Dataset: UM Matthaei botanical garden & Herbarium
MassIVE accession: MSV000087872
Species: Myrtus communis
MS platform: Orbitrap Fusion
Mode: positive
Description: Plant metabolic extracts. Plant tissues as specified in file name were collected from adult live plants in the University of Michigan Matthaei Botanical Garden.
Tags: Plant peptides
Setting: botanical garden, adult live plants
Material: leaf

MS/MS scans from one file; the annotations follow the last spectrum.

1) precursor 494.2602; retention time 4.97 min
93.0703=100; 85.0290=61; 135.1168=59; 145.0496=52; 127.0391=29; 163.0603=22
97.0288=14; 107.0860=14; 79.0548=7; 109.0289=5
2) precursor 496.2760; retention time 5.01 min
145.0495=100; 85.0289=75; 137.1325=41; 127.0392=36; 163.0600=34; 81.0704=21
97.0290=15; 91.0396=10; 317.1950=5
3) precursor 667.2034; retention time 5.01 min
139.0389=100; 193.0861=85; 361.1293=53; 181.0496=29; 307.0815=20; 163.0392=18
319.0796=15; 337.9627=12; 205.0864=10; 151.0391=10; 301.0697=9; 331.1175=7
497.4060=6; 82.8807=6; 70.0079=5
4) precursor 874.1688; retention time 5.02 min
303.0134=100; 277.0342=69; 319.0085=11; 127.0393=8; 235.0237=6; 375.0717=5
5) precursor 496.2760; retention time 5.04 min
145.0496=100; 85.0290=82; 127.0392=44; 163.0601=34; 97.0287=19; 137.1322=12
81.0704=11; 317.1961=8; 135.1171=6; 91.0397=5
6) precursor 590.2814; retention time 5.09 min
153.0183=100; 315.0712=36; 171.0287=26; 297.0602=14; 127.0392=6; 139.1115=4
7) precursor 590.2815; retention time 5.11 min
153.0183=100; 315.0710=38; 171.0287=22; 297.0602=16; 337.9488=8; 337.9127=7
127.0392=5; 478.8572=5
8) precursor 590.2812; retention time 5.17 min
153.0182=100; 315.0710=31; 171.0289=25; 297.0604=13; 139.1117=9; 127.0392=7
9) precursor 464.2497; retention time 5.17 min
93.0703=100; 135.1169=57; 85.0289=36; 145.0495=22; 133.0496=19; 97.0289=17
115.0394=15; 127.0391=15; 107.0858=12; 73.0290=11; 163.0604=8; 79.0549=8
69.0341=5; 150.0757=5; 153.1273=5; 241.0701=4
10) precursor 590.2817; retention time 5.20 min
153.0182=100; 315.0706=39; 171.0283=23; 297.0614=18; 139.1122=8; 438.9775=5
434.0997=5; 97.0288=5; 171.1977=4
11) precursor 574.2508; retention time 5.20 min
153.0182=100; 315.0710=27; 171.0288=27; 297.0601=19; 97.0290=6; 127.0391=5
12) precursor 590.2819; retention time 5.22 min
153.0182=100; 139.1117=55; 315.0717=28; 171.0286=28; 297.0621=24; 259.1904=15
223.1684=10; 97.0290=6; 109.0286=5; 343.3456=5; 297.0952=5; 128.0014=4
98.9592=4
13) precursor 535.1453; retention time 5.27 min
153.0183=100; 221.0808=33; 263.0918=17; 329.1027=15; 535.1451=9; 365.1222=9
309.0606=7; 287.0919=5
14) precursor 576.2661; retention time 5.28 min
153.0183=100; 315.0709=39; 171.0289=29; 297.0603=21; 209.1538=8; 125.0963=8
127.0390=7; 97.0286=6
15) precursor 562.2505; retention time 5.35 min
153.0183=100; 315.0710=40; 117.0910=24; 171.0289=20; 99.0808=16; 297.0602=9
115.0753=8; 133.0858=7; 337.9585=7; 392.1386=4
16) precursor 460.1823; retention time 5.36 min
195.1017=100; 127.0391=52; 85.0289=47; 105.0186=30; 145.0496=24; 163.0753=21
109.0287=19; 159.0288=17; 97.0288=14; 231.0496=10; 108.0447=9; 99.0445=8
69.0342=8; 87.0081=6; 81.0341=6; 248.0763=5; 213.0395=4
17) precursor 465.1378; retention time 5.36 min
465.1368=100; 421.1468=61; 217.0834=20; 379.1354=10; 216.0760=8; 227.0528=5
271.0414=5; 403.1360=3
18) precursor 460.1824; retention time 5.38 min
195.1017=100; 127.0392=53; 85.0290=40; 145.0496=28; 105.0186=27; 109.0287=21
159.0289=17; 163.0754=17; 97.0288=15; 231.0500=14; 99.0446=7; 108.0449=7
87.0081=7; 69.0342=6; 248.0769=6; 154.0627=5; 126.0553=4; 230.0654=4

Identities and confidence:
1 (494.2602): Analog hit: a known compound | CC1(C)C2CC=C(COC3OC(COC4OCC(O)(CO)C4O)C(O)C(O)C3O)C1C2 | [M+NH4]+ | delta +30.0106 | +CH2O. 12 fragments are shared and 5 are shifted. So [M+NH4]+ of C22H36O11. The scaffold is a hypothesis.
Peak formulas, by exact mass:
  m/z 163.0603 C6H11O5+
  m/z 145.0496 C6H9O4+
  m/z 135.1168 C10H15+
  m/z 127.0391 C6H7O3+
  m/z 109.0289 C6H5O2+
  m/z 107.0860 C8H11+
  m/z 97.0288 C5H5O2+
  m/z 93.0703 C7H9+
  m/z 85.0290 C4H5O2+
  m/z 79.0548 C6H7+
2 (496.2760): Likely formula C22H38O11 ([M+NH4]+, ion C22H42NO11+).
Peak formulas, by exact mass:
  m/z 163.0600 C6H11O5+
  m/z 145.0495 C6H9O4+
  m/z 137.1325 C10H17+
  m/z 127.0392 C6H7O3+
  m/z 97.0290 C5H5O2+
  m/z 91.0396 C3H7O3+
  m/z 85.0289 C4H5O2+
  m/z 81.0704 C6H9+
3 (667.2034): Likely formula C34H34O14 ([M+H]+, ion C34H35O14+). Likely class: Flavonoids.
Peak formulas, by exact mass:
  m/z 361.1293 C19H21O7+
  m/z 331.1175 C18H19O6+
  m/z 307.0815 C15H15O7+
  m/z 205.0864 C12H13O3+
  m/z 193.0861 C11H13O3+
  m/z 181.0496 C9H9O4+
  m/z 163.0392 C9H7O3+
  m/z 151.0391 C8H7O3+
  m/z 139.0389 C7H7O3+
4 (874.1688): Likely formula C38H32O23 ([M+NH4]+, ion C38H36NO23+). Likely class: Tannins.
Peak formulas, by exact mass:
  m/z 375.0717 C18H15O9+
  m/z 277.0342 C13H9O7+
  m/z 235.0237 C11H7O6+
  m/z 127.0393 C6H7O3+
5 (496.2760): Likely formula C22H38O11 ([M+NH4]+, ion C22H42NO11+). Likely class: Prenol lipids.
Peak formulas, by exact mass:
  m/z 317.1961 C16H29O6+
  m/z 163.0601 C6H11O5+
  m/z 145.0496 C6H9O4+
  m/z 137.1322 C10H17+
  m/z 135.1171 C10H15+
  m/z 127.0392 C6H7O3+
  m/z 97.0287 C5H5O2+
  m/z 91.0397 C3H7O3+
  m/z 85.0290 C4H5O2+
  m/z 81.0704 C6H9+
6 (590.2814): Likely formula C27H40O13 ([M+NH4]+, ion C27H44NO13+).
Peak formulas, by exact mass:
  m/z 315.0712 C13H15O9+
  m/z 297.0602 C13H13O8+
  m/z 171.0287 C7H7O5+
  m/z 153.0183 C7H5O4+
  m/z 139.1115 C9H15O+
  m/z 127.0392 C6H7O3+
7 (590.2815): Likely formula C27H40O13 ([M+NH4]+, ion C27H44NO13+).
Peak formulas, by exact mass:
  m/z 315.0710 C13H15O9+
  m/z 297.0602 C13H13O8+
  m/z 171.0287 C7H7O5+
  m/z 153.0183 C7H5O4+
  m/z 127.0392 C6H7O3+
8 (590.2812): Likely formula C27H40O13 ([M+NH4]+, ion C27H44NO13+).
Peak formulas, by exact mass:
  m/z 315.0710 C13H15O9+
  m/z 297.0604 C13H13O8+
  m/z 171.0289 C7H7O5+
  m/z 153.0182 C7H5O4+
  m/z 139.1117 C9H15O+
  m/z 127.0392 C6H7O3+
9 (464.2497): [M+NH4]+ of C21H34O10: CC1(C)C2CC=C(COC3OC(COC4OCC(O)(CO)C4O)C(O)C(O)C3O)C1C2, or an isomer much like it.
Chance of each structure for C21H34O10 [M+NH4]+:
  CC1(C)C2CC=C(COC3OC(COC4OC(CO)C(O)C4O)C(O)C(O)C3O)C1C2 (0.09)
  CC1(C)C2CC=C(COC3OC(COC4OCC(O)(CO)C4O)C(O)C(O)C3O)C1C2 (0.09)
  CC1(C)C2C=C(COC3OC(COC4OCC(O)(CO)C4O)C(O)C(O)C3O)CC1C2 (0.08)
  CC1(C)C2CC=C(COC3OC(COC4OCC(O)C(O)C4O)C(O)C(O)C3O)C1C2 (0.05)
  other (0.69)
Peak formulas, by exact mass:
  m/z 241.0701 C11H13O6+
  m/z 163.0604 C6H11O5+
  m/z 153.1273 C10H17O+
  m/z 150.0757 C5H12NO4+
  m/z 145.0495 C6H9O4+
  m/z 135.1169 C10H15+
  m/z 133.0496 C5H9O4+
  m/z 127.0391 C6H7O3+
  m/z 115.0394 C5H7O3+
  m/z 107.0858 C8H11+
  m/z 97.0289 C5H5O2+
  m/z 93.0703 C7H9+
  m/z 85.0289 C4H5O2+
  m/z 79.0549 C6H7+
  m/z 73.0290 C3H5O2+
  m/z 69.0341 C4H5O+
10 (590.2817): Likely formula C27H40O13 ([M+NH4]+, ion C27H44NO13+).
Peak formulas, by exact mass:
  m/z 315.0706 C13H15O9+
  m/z 297.0614 C13H13O8+
  m/z 171.0283 C7H7O5+
  m/z 153.0182 C7H5O4+
  m/z 139.1122 C9H15O+
  m/z 97.0288 C5H5O2+
11 (574.2508): Likely formula C26H36O13 ([M+NH4]+, ion C26H40NO13+).
Peak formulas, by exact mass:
  m/z 315.0710 C13H15O9+
  m/z 297.0601 C13H13O8+
  m/z 171.0288 C7H7O5+
  m/z 153.0182 C7H5O4+
  m/z 127.0391 C6H7O3+
  m/z 97.0290 C5H5O2+
12 (590.2819): Likely formula C27H40O13 ([M+NH4]+, ion C27H44NO13+).
Peak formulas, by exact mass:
  m/z 315.0717 C13H15O9+
  m/z 297.0621 C13H13O8+
  m/z 259.1904 C14H27O4+
  m/z 171.0286 C7H7O5+
  m/z 153.0182 C7H5O4+
  m/z 139.1117 C9H15O+
  m/z 109.0286 C6H5O2+
  m/z 97.0290 C5H5O2+
13 (535.1453): Likely formula C25H26O13 ([M+H]+, ion C25H27O13+). Likely class: Organooxygen compounds.
Peak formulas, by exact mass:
  m/z 535.1451 C25H27O13+ precursor
  m/z 329.1027 C18H17O6+
  m/z 309.0606 C14H13O8+
  m/z 287.0919 C16H15O5+
  m/z 263.0918 C14H15O5+
  m/z 221.0808 C12H13O4+
  m/z 153.0183 C7H5O4+
14 (576.2661): Likely formula C26H38O13 ([M+NH4]+, ion C26H42NO13+).
Chance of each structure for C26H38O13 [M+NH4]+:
  CC(C=CC1(O)C(C)(C)CC(O)CC1(C)O)OC1OC(COC(=O)c2cc(O)c(O)c(O)c2)C(O)C(O)C1O (0.13)
  other (0.87)
Peak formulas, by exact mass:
  m/z 315.0709 C13H15O9+
  m/z 297.0603 C13H13O8+
  m/z 209.1538 C13H21O2+
  m/z 171.0289 C7H7O5+
  m/z 153.0183 C7H5O4+
  m/z 127.0390 C6H7O3+
  m/z 125.0963 C8H13O+
  m/z 97.0286 C5H5O2+
15 (562.2505): Likely formula C25H36O13 ([M+NH4]+, ion C25H40NO13+).
Peak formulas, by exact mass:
  m/z 315.0710 C13H15O9+
  m/z 297.0602 C13H13O8+
  m/z 171.0289 C7H7O5+
  m/z 153.0183 C7H5O4+
  m/z 133.0858 C6H13O3+
  m/z 117.0910 C6H13O2+
  m/z 115.0753 C6H11O2+
  m/z 99.0808 C6H11O+
16 (460.1823): Likely formula C20H26O11 ([M+NH4]+, ion C20H30NO11+).
Chance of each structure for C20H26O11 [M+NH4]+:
  C=CCc1cc(OC)c(OC2OC(COC(=O)CC(=O)O)C(O)C(O)C2O)c(OC)c1 (in silico) (0.11)
  other (0.89)
Peak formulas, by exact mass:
  m/z 248.0763 C9H14NO7+
  m/z 231.0496 C9H11O7+
  m/z 213.0395 C9H9O6+
  m/z 195.1017 C11H15O3+
  m/z 163.0753 C10H11O2+
  m/z 159.0288 C6H7O5+
  m/z 145.0496 C6H9O4+
  m/z 127.0391 C6H7O3+
  m/z 109.0287 C6H5O2+
  m/z 105.0186 C3H5O4+
  m/z 99.0445 C5H7O2+
  m/z 97.0288 C5H5O2+
  m/z 87.0081 C3H3O3+
  m/z 85.0289 C4H5O2+
  m/z 81.0341 C5H5O+
  m/z 69.0342 C4H5O+
17 (465.1378): Likely formula C20H26O11 ([M+Na]+, ion C20H26NaO11+).
Chance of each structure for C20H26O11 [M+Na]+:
  CC=Cc1cc(OC)c(OC2OC(COC(=O)CC(=O)O)C(O)C(O)C2O)c(OC)c1 (in silico) (0.18)
  other (0.82)
Peak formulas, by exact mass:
  m/z 465.1368 C20H26NaO11+ precursor
  m/z 421.1468 C19H26NaO9+
  m/z 403.1360 C19H24NaO8+
  m/z 227.0528 C8H12NaO6+
  m/z 217.0834 C11H14NaO3+
  m/z 216.0760 C11H13NaO3+•
18 (460.1824): Likely formula C20H26O11 ([M+NH4]+, ion C20H30NO11+).
Chance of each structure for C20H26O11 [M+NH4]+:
  C=CCc1cc(OC)c(OC2OC(COC(=O)CC(=O)O)C(O)C(O)C2O)c(OC)c1 (in silico) (0.11)
  other (0.89)
Peak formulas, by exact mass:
  m/z 248.0769 C9H14NO7+
  m/z 231.0500 C9H11O7+
  m/z 230.0654 C9H12NO6+
  m/z 195.1017 C11H15O3+
  m/z 163.0754 C10H11O2+
  m/z 159.0289 C6H7O5+
  m/z 145.0496 C6H9O4+
  m/z 127.0392 C6H7O3+
  m/z 109.0287 C6H5O2+
  m/z 105.0186 C3H5O4+
  m/z 99.0446 C5H7O2+
  m/z 97.0288 C5H5O2+
  m/z 87.0081 C3H3O3+
  m/z 85.0290 C4H5O2+
  m/z 69.0342 C4H5O+
